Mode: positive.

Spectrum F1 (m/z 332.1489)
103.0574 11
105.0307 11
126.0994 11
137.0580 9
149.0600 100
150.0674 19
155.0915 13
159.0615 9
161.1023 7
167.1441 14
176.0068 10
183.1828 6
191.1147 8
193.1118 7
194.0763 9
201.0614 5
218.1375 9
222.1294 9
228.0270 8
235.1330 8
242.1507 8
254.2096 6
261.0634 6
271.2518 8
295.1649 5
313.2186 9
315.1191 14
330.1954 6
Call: The ion is C18H22NO5+. Confidence 0.92. Retention time: 3.4 min.
Peaks: 137.0580: C8H9O2+; 149.0600: C9H9O2+; 222.1294: C16H16N+; 235.1330: C14H19O3+ (loss of C4H3NO2)

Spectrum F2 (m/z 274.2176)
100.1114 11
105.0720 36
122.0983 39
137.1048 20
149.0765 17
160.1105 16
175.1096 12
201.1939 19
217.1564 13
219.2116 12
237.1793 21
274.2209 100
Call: Unassigned. Retention time: 5.9 min.

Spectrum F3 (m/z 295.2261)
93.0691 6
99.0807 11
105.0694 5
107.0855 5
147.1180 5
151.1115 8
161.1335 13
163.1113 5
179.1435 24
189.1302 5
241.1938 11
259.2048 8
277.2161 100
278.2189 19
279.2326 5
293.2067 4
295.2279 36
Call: Level 3: C18H30O3 | [M+H]+ | FA 18:3;O or isomer. Retention time: 6.1 min.
Peaks: 93.0691: C7H9+; 99.0807: C6H11O+; 105.0694: C8H9+; 107.0855: C8H11+; 147.1180: C11H15+; 151.1115: C10H15O+; 161.1335: C12H17+; 163.1113: C11H15O+; 179.1435: C12H19O+; 241.1938: C18H25+ (loss of 3 H2O); 259.2048: C18H27O+ (loss of 2 H2O); 277.2161: C18H29O2+ (loss of H2O); 295.2279: precursor

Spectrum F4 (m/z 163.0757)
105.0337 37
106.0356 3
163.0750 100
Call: The ion is C10H11O2+. Possibly formed in the source. Confidence 1.00. Retention time: 6.1 min.
Peaks: 105.0337: C7H5O+ (loss of C3H6O); 163.0750: precursor

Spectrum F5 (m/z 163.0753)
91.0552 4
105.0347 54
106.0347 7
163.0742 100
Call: The ion is C10H11O2+. Possibly formed in the source. Confidence 1.00. Retention time: 6.1 min.
Peaks: 91.0552: C7H7+ (loss of C3H4O2); 105.0347: C7H5O+ (loss of C3H6O); 163.0742: precursor

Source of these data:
Organism: Homo sapiens
Instrument: maXis
Study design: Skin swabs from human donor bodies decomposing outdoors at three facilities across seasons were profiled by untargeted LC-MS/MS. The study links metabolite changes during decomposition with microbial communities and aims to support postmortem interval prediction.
Treatment: decomposition of donor body outdoors
Method: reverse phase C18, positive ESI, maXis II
Extract: 80% methanol
Material: skin swab
Clinical group: deceased
Study: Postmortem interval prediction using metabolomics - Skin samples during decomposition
